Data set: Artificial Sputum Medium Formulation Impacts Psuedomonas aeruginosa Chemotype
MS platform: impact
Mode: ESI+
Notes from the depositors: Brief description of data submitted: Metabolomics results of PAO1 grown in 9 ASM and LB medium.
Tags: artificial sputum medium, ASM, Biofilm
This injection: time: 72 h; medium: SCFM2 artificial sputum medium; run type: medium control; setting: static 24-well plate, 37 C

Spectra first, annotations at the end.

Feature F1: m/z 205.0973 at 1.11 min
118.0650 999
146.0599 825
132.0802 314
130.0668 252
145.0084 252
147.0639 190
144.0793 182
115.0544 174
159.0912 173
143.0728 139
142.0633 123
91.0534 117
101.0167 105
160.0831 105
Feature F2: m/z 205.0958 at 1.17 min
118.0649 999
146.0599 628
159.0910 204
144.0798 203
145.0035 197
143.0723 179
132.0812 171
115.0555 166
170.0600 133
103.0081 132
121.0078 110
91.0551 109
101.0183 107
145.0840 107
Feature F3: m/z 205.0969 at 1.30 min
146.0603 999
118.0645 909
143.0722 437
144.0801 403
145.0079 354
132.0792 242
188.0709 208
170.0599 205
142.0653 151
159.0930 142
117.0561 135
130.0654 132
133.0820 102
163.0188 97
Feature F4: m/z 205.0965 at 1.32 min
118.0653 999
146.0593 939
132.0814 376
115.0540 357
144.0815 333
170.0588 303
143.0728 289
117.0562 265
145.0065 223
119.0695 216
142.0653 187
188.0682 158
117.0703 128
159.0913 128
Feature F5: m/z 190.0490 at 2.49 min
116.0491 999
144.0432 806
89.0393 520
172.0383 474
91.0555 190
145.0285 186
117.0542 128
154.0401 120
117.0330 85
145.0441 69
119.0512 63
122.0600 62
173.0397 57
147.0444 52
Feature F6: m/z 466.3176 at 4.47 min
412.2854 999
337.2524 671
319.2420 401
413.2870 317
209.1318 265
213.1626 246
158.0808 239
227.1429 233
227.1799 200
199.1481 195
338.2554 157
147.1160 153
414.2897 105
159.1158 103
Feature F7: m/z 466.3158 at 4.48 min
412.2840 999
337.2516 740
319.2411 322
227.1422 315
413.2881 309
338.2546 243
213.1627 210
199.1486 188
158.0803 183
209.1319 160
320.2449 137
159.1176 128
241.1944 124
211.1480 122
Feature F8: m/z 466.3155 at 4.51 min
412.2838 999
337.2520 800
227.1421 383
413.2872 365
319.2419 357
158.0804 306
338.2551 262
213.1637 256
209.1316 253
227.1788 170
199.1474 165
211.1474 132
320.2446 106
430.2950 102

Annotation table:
F1 (205.0973): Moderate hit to Tryptophan, NC(Cc1c[nH]c2ccccc12)C(=O)O; C11H12N2O2 as [M+H]+. The formula is firmer than the structure. Belongs to Organoheterocyclic compounds / Indoles and derivatives.
Assigned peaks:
  m/z 159.0912 C10H11N2+ loss of CH2O2
  m/z 146.0599 C9H8NO+ loss of C2H5NO
  m/z 144.0793 C10H10N+ loss of CH3NO2
  m/z 132.0802 C9H10N+ loss of C2H3NO2
  m/z 118.0650 C8H8N+ loss of C3H5NO2
  m/z 115.0544 C9H7+ loss of C2H6N2O2
  m/z 91.0534 C7H7+
F2 (205.0958): Tentative: Tryptophan (C11H12N2O2, [M+H]+), NC(Cc1c[nH]c2ccccc12)C(=O)O, or a close isomer. Class: Organoheterocyclic compounds > Indoles and derivatives.
Assigned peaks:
  m/z 170.0600 C11H8NO+ loss of H2O + NH3
  m/z 159.0910 C10H11N2+ loss of CH2O2
  m/z 146.0599 C9H8NO+ loss of C2H5NO
  m/z 144.0798 C10H10N+ loss of CH3NO2
  m/z 132.0812 C9H10N+ loss of C2H3NO2
  m/z 118.0649 C8H8N+ loss of C3H5NO2
  m/z 115.0555 C9H7+ loss of C2H6N2O2
  m/z 91.0551 C7H7+
F3 (205.0969): [M+H]+ of Tryptophan (C11H12N2O2); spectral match. NC(Cc1c[nH]c2ccccc12)C(=O)O Regioisomers cannot be ruled out by MS2. Compound class: Indoles and derivatives.
Assigned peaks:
  m/z 188.0709 C11H10NO2+ loss of NH3
  m/z 170.0599 C11H8NO+ loss of H2O + NH3
  m/z 159.0930 C10H11N2+ tryptophan immonium
  m/z 146.0603 C9H8NO+ loss of C2H5NO
  m/z 144.0801 C10H10N+ loss of CH3NO2
  m/z 142.0653 C10H8N+ loss of CH5NO2
  m/z 132.0792 C9H10N+ (*Cc1c[nH]c2ccccc12)
  m/z 130.0654 C9H8N+ indolylmethyl (quinolinium)
  m/z 118.0645 C8H8N+ (*c1c[nH]c2ccccc12)
F4 (205.0965): [M+H]+ of Tryptophan (C11H12N2O2); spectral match. NC(Cc1c[nH]c2ccccc12)C(=O)O. Compound class: Organoheterocyclic compounds / Indoles and derivatives.
Assigned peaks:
  m/z 170.0588 C11H8NO+ loss of H2O + NH3
  m/z 159.0913 C10H11N2+ tryptophan immonium
  m/z 146.0593 C9H8NO+ loss of C2H5NO
  m/z 144.0815 C10H10N+ loss of CH3NO2
  m/z 142.0653 C10H8N+ loss of CH5NO2
  m/z 132.0814 C9H10N+ (*Cc1c[nH]c2ccccc12)
  m/z 118.0653 C8H8N+ (*c1c[nH]c2ccccc12)
  m/z 117.0703 C9H9+ loss of C2H4N2O2
  m/z 115.0540 C9H7+ loss of C2H6N2O2
F5 (190.0490): C10H8NO3+; most likely C10H7NO3 as [M+H]+. No structure assigned.
Candidates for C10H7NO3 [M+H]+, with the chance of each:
  Kynurenic acid, O=C(O)c1cc(=O)c2ccccc2[nH]1, p=10%
  none of these, p=90%
Assigned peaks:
  m/z 172.0383 C10H6NO2+ loss of H2O
  m/z 147.0444 C9H7O2+ loss of HNCO
  m/z 145.0285 C9H5O2+ loss of CH3NO
  m/z 144.0432 C9H6NO+ loss of CH2O2
  m/z 117.0330 C8H5O+ loss of C2H3NO2
  m/z 116.0491 C8H6N+ loss of C2H2O3
  m/z 91.0555 C7H7+ loss of C3HNO3
  m/z 89.0393 C7H5+
F6 (466.3176): [M+H]+ of C26H43NO6. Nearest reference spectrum glycocholic acid, CC(CCC(=O)NCC(=O)O)C1CCC2C3C(O)CC4CC(O)CCC4(C)C3CC(O)C12C; the fit is partial, so an isomer is as likely. Ambiguous: glycohyocholic acid (CC(CCC(=O)NCC(=O)O)C1CCC2C3C(O)C(O)C4CC(O)CCC4(C)C3CCC12C) fits too. Class: Lipids and lipid-like molecules > Steroids and steroid derivatives.
Assigned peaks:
  m/z 412.2854 C26H38NO3+ loss of 3 H2O
  m/z 337.2524 C24H33O+
  m/z 319.2420 C24H31+
  m/z 227.1799 C17H23+
  m/z 227.1429 C16H19O+
  m/z 213.1626 C16H21+
  m/z 209.1318 C16H17+
  m/z 199.1481 C15H19+
  m/z 159.1158 C12H15+
  m/z 158.0808 C7H12NO3+
  m/z 147.1160 C11H15+
F7 (466.3158): Tentative: glycocholic acid (C26H43NO6, [M+H]+), CC(CCC(=O)NCC(=O)O)C1CCC2C3C(O)CC4CC(O)CCC4(C)C3CC(O)C12C, or a close isomer. The isomer glycohyocholic acid (CC(CCC(=O)NCC(=O)O)C1CCC2C3C(O)C(O)C4CC(O)CCC4(C)C3CCC12C) fits about as well. (Lipids and lipid-like molecules / Steroids and steroid derivatives).
Assigned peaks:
  m/z 412.2840 C26H38NO3+ loss of 3 H2O
  m/z 337.2516 C24H33O+
  m/z 319.2411 C24H31+
  m/z 241.1944 C18H25+
  m/z 227.1422 C16H19O+
  m/z 213.1627 C16H21+
  m/z 211.1480 C16H19+
  m/z 209.1319 C16H17+
  m/z 199.1486 C15H19+
  m/z 159.1176 C12H15+
  m/z 158.0803 C7H12NO3+
F8 (466.3155): Tentative: glycocholic acid (C26H43NO6, [M+H]+), C12(C)CCC(O)CC1CC(O)C1C2CC(O)C2(C)C(C(C)CCC(=O)NCC(=O)O)CCC12, or a close isomer. Alternative with the same formula: glycohyocholic acid (CC(CCC(=O)NCC(=O)O)C1CCC2C3C(O)C(O)C4CC(O)CCC4(C)C3CCC12C). Class: Lipids and lipid-like molecules > Steroids and steroid derivatives.
Assigned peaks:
  m/z 430.2950 C26H40NO4+ loss of 2 H2O
  m/z 412.2838 C26H38NO3+ loss of 3 H2O
  m/z 337.2520 C24H33O+
  m/z 319.2419 C24H31+
  m/z 227.1788 C17H23+
  m/z 227.1421 C16H19O+
  m/z 213.1637 C16H21+
  m/z 211.1474 C16H19+
  m/z 209.1316 C16H17+
  m/z 199.1474 C15H19+
  m/z 158.0804 C7H12NO3+
